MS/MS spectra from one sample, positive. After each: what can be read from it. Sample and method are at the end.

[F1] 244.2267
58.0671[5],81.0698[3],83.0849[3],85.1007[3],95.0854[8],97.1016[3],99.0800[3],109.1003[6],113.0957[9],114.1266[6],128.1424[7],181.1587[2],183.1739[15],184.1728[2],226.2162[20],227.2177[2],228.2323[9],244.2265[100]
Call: The ion is C14H30NO2+. Confidence 1.00. Retention 6.0 min.
Assigned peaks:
244.2265 = precursor
226.2162 = C14H28NO+
183.1739 = C12H23O+
181.1587 = C12H21O+
128.1424 = C8H18N+
114.1266 = C7H16N+
113.0957 = C7H13O+
109.1003 = C8H13+
99.0800 = C6H11O+
97.1016 = C7H13+
95.0854 = C7H11+
85.1007 = C6H13+
83.0849 = C6H11+
81.0698 = C6H9+

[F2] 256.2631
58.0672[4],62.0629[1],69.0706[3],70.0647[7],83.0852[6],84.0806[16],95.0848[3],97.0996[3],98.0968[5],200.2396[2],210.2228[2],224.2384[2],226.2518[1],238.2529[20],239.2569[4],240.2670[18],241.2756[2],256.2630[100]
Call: Ion C16H34NO+, likely [M+H]+ of C16H33NO; structure open. Confidence 0.94. Retention 9.2 min.
Assigned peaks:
256.2630 = precursor
238.2529 = C16H32N+
226.2518 = C15H32N+
98.0968 = C6H12N+
95.0848 = C7H11+
84.0806 = C5H10N+
83.0852 = C6H11+
70.0647 = C4H8N+

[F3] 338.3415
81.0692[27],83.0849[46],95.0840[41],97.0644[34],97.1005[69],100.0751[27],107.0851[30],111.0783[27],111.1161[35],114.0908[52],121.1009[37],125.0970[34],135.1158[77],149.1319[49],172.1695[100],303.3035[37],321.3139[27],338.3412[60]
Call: [M+H]+ of FA 22:1 amide, C22H43NO. Confidence 0.93. Retention 9.7 min.
Assigned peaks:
338.3412 = precursor
321.3139 = C22H41O+
303.3035 = C22H39+
172.1695 = C10H22NO+
149.1319 = C11H17+
135.1158 = C10H15+
121.1009 = C9H13+
114.0908 = C6H12NO+
111.1161 = C8H15+
107.0851 = C8H11+
100.0751 = C5H10NO+
97.1005 = C7H13+
97.0644 = C6H9O+
83.0849 = C6H11+
81.0692 = C6H9+

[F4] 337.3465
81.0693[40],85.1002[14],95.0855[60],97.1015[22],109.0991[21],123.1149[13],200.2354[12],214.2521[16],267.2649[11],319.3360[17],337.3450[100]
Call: The ion is C23H45O+. Confidence 0.99. Retention 10.0 min.
Assigned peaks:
337.3450 = precursor
319.3360 = C23H43+
97.1015 = C7H13+
95.0855 = C7H11+
85.1002 = C6H13+
81.0693 = C6H9+

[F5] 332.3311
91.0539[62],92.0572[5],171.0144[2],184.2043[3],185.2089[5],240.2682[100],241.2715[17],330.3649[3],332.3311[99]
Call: Benzyl-dimethyl-tetradecylammonium, CCCCCCCCCCCCCC[N+](C)(C)Cc1ccccc1 or a close isomer (C23H42N, [M]+). Class: Benzene and substituted derivatives. Confidence 0.95. Retention 8.1 min.
Possible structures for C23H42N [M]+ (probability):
0.48 Benzyl-dimethyl-tetradecylammonium, CCCCCCCCCCCCCC[N+](C)(C)Cc1ccccc1
0.52 other
Assigned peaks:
332.3311 = precursor
240.2682 = C16H34N+
91.0539 = C7H7+

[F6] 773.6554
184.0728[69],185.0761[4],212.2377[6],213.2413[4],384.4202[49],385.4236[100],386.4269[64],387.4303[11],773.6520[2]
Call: Lipid: SM 39:1;O2 (C44H89N2O6P, [M+H]+). Sum composition; the individual chains are not resolved. Retention 8.9 min.
Assigned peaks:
384.4202 = C25H54NO+
184.0728 = C5H15NO4P+

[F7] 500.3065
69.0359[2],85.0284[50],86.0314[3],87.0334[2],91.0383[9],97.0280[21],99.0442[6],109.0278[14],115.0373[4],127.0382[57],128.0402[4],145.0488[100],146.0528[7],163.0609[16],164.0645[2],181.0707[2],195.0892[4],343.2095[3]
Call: Ion C22H46NO11+, likely [M+NH4]+ of C22H42O11; structure open. Class: Fatty Acyls. Confidence 0.98. Retention 5.2 min.
Possible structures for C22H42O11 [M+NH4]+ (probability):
0.09 decyl beta-maltopyranoside, CCCCCCCCCCOC1OC(CO)C(OC2OC(CO)C(O)C(O)C2O)C(O)C1O
0.07 CCCCCCCCCCOC1OC(CO)C(O)C(O)C1OC1OC(CO)C(O)C(O)C1O
0.84 other
Assigned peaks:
163.0609 = C9H9NO2+•
145.0488 = C6H9O4+
127.0382 = C6H7O3+
109.0278 = C6H5O2+
99.0442 = C5H7O2+
97.0280 = C5H5O2+
91.0383 = C3H7O3+
85.0284 = C4H5O2+

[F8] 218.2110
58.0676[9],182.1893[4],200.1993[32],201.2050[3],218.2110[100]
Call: Ion C12H28NO2+, likely [M+H]+ of C12H27NO2; structure open. Confidence 0.91. Retention 5.5 min.
Assigned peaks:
218.2110 = precursor
200.1993 = C12H26NO+
182.1893 = C12H24N+

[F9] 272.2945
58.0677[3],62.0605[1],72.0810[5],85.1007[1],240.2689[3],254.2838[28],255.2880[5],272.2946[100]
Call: Ion C17H38NO+, likely [M+H]+ of C17H37NO; structure open. Confidence 0.88. Retention 7.9 min.
Assigned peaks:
272.2946 = precursor
254.2838 = C17H36N+
72.0810 = C4H10N+

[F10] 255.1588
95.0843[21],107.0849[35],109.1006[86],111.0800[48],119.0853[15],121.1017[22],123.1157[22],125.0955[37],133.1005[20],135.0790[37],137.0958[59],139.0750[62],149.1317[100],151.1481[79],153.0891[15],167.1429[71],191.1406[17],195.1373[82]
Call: The ion is C14H23O4+. Confidence 1.00. Retention 5.5 min.
Assigned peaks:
195.1373 = C12H19O2+
167.1429 = C11H19O+
151.1481 = C11H19+
149.1317 = C11H17+
139.0750 = C8H11O2+
137.0958 = C9H13O+
135.0790 = C9H11O+
133.1005 = C10H13+
125.0955 = C8H13O+
123.1157 = C9H15+
119.0853 = C9H11+
111.0800 = C7H11O+
109.1006 = C8H13+
107.0849 = C8H11+
95.0843 = C7H11+

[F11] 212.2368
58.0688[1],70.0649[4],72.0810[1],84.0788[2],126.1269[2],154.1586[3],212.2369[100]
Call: The ion is C14H30N+. Confidence 1.00. Retention 6.9 min.
Assigned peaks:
212.2369 = precursor
154.1586 = C10H20N+
126.1269 = C8H16N+
72.0810 = C4H10N+
70.0649 = C4H8N+

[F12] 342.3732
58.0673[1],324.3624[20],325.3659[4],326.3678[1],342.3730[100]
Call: The ion is C22H48NO+. Confidence 0.99. Retention 8.6 min.
Possible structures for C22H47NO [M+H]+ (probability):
0.13 19-(ethylamino)-2-methylnonadecan-2-ol, CCNCCCCCCCCCCCCCCCCCC(C)(C)O
0.05 1-(hexylamino)hexadecan-2-ol, CCCCCCCCCCCCCCC(O)CNCCCCCC
0.82 other
Assigned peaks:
342.3730 = precursor
324.3624 = C22H46N+

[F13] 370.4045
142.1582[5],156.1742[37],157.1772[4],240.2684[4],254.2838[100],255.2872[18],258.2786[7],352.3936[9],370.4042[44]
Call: Ion C24H52NO+, likely [M+H]+ of C24H51NO; structure open. Class: Organonitrogen compounds. Confidence 0.89. Retention 8.2 min.
Possible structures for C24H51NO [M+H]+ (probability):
0.16 N,N-dioctyloctan-1-amine oxide, CCCCCCCC[N+]([O-])(CCCCCCCC)CCCCCCCC (in silico)
0.84 other
Assigned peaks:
370.4042 = precursor
352.3936 = C24H50N+
258.2786 = C16H36NO+
254.2838 = C17H36N+
156.1742 = C10H22N+
142.1582 = C9H20N+

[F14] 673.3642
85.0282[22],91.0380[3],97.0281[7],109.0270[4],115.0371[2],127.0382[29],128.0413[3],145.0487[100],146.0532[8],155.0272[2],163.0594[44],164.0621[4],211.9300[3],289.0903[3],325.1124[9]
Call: The ion is C30H57O16+. Confidence 0.94. Retention 5.4 min.
Assigned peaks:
325.1124 = C12H21O10+
163.0594 = C6H11O5+
145.0487 = C6H9O4+
127.0382 = C6H7O3+
97.0281 = C5H5O2+
85.0282 = C4H5O2+

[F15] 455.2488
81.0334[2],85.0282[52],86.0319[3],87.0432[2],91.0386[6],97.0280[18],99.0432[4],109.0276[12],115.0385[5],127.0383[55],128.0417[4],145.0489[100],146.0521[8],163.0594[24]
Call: The ion is C20H39O11+. Class: Fatty Acyls. Confidence 1.00. Retention 4.9 min.
Assigned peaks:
163.0594 = C6H11O5+
145.0489 = C6H9O4+
127.0383 = C6H7O3+
115.0385 = C5H7O3+
109.0276 = C6H5O2+
99.0432 = C5H7O2+
97.0280 = C5H5O2+
91.0386 = C3H7O3+
85.0282 = C4H5O2+

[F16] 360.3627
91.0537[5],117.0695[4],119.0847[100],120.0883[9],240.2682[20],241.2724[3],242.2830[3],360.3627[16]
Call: The ion is C25H46N+. Class: Benzene and substituted derivatives. Confidence 1.00. Retention 8.2 min.
Assigned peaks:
360.3627 = precursor
240.2682 = C16H34N+
119.0847 = C9H11+
91.0537 = C7H7+

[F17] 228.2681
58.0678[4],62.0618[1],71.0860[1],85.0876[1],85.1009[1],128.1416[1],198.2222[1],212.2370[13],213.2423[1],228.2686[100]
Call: The ion is C15H34N+. Class: Organonitrogen compounds. Confidence 0.99. Retention 8.9 min.
Assigned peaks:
228.2686 = precursor
212.2370 = C14H30N+
85.1009 = C6H13+
71.0860 = C5H11+

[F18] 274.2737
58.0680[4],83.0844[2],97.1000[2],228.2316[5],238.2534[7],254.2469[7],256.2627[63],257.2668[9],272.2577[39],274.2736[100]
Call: Ion C16H36NO2+, likely [M+H]+ of C16H35NO2; structure open. Confidence 0.90. Retention 6.0 min.
Possible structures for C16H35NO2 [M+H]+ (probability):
0.05 14-(2-hydroxyethylamino)tetradecan-1-ol, OCCCCCCCCCCCCCCNCCO
0.05 OCCCCCCCCCCCCCNCCCO (in silico)
0.90 other
Assigned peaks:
274.2736 = precursor
256.2627 = C16H34NO+
228.2316 = C14H30NO+

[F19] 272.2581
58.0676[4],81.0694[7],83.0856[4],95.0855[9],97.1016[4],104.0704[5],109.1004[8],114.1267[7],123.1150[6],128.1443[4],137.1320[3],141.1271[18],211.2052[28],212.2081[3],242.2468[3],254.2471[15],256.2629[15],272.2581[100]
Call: Ion C16H34NO2+, likely [M+H]+ of C16H33NO2; structure open. Confidence 0.85. Retention 6.3 min.
Possible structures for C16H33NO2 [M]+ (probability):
0.12 2-(Dodecyldimethylammonio)acetate, CCCCCCCCCCCC[N+](C)(C)CC(=O)[O-]
0.88 other
Assigned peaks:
272.2581 = precursor
254.2471 = C16H32NO+
242.2468 = C15H32NO+
211.2052 = C14H27O+
141.1271 = C9H17O+
137.1320 = C10H17+
114.1267 = C7H16N+
109.1004 = C8H13+
104.0704 = C4H10NO2+
97.1016 = C7H13+
95.0855 = C7H11+
83.0856 = C6H11+
81.0694 = C6H9+

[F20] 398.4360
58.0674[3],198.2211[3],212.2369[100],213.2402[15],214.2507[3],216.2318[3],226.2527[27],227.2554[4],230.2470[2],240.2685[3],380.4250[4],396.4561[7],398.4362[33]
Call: The ion is C26H56NO+. Confidence 1.00. Retention 9.2 min.
Assigned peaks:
398.4362 = precursor
380.4250 = C26H54N+
226.2527 = C15H32N+
212.2369 = C14H30N+

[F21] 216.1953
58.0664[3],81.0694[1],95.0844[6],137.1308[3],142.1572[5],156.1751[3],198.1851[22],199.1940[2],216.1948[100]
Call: The ion is C12H26NO2+. Confidence 0.93. Retention 5.9 min.
Assigned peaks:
216.1948 = precursor
198.1851 = C12H24NO+
137.1308 = C10H17+
95.0844 = C7H11+
81.0694 = C6H9+

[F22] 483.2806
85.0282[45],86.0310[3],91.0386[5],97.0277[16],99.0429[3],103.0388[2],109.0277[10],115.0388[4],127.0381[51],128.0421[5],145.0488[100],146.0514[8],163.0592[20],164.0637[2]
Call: The ion is C22H43O11+. Class: Fatty Acyls. Confidence 1.00. Retention 5.6 min.
Assigned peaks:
163.0592 = C6H11O5+
145.0488 = C6H9O4+
127.0381 = C6H7O3+
109.0277 = C6H5O2+
97.0277 = C5H5O2+
91.0386 = C3H7O3+
85.0282 = C4H5O2+

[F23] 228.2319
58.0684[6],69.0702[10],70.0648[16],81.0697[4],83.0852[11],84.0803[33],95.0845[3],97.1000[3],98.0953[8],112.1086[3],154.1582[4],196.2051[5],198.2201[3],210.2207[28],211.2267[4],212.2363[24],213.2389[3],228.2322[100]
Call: The ion is C14H30NO+. Confidence 1.00. Retention 8.6 min.
Assigned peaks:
228.2322 = precursor
210.2207 = C14H28N+
198.2201 = C13H28N+
196.2051 = C13H26N+
154.1582 = C10H20N+
98.0953 = C6H12N+
97.1000 = C7H13+
95.0845 = C7H11+
84.0803 = C5H10N+
83.0852 = C6H11+
81.0697 = C6H9+
70.0648 = C4H8N+
69.0702 = C5H9+

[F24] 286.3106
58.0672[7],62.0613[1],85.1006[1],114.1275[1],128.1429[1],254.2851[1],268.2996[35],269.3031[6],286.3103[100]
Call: Ion C18H40NO+, likely [M+H]+ of C18H39NO; structure open. Confidence 0.97. Retention 8.0 min.
Assigned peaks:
286.3103 = precursor
268.2996 = C18H38N+

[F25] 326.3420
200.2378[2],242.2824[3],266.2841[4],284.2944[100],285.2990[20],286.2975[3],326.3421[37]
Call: Ion C21H44NO+, likely [M+H]+ of C21H43NO; structure open. Class: Fatty Acyls. Confidence 0.97. Retention 9.8 min.
Possible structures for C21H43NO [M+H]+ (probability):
0.33 N-propan-2-yloctadecanamide, CCCCCCCCCCCCCCCCCC(=O)NC(C)C
0.03 16-methyl-N-propan-2-ylheptadecanamide, CC(C)CCCCCCCCCCCCCCC(=O)NC(C)C
0.64 other
Assigned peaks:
326.3421 = precursor
284.2944 = C18H38NO+
266.2841 = C18H36N+

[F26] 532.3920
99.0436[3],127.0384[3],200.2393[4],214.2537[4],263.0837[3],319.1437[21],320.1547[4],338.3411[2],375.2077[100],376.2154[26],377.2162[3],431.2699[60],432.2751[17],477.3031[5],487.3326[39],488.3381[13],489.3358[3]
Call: The ion is C32H55NO3P+. Class: Benzene and substituted derivatives. Confidence 0.98. Retention 10.0 min.
Assigned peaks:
487.3326 = C30H48O3P+
431.2699 = C26H40O3P+
376.2154 = C22H33O3P+•
375.2077 = C22H32O3P+
319.1437 = C18H24O3P+

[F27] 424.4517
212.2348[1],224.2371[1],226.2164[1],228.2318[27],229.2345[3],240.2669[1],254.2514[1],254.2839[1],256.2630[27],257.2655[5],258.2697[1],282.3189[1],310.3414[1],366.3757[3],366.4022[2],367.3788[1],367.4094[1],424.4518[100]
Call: The ion is C28H58NO+. Confidence 0.99. Retention 9.2 min.
Assigned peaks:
424.4518 = precursor
256.2630 = C16H34NO+
254.2839 = C17H36N+
240.2669 = C16H34N+
228.2318 = C14H30NO+

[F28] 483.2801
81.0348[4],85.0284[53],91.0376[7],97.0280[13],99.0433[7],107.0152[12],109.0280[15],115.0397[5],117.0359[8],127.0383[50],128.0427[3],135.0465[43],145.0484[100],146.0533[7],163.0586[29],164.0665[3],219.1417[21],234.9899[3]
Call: The ion is C22H43O11+. Class: Fatty Acyls. Confidence 1.00. Retention 5.0 min.
Assigned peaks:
163.0586 = C6H11O5+
145.0484 = C6H9O4+
127.0383 = C6H7O3+
109.0280 = C6H5O2+
99.0433 = C5H7O2+
97.0280 = C5H5O2+
91.0376 = C3H7O3+
85.0284 = C4H5O2+

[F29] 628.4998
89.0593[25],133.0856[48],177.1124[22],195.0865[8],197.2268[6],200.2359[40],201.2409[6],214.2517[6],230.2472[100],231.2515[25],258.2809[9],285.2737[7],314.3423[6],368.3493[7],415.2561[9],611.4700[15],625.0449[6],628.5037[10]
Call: The ion is C32H70NO10+. Class: Organooxygen compounds. Confidence 0.97. Retention 8.5 min.
Assigned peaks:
628.5037 = precursor
611.4700 = C32H67O10+
230.2472 = C14H32NO+
214.2517 = C14H32N+
200.2359 = C13H30N+
195.0865 = C7H15O6+
133.0856 = C6H13O3+
89.0593 = C4H9O2+

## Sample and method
Source given for the study: food metagenome
MS platform: maXis
Study design: Untargeted LC-MS/MS metabolomics of non-fermented liquid foods and beverages such as sauces, juices, milks and sodas, from the Global FoodOmics project. Samples are ethanol extracts of diverse food items, with blanks and a standard mix as controls.
Sample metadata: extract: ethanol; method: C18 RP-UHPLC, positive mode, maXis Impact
Dataset: GFOP - Food - Plate8 normalLQ
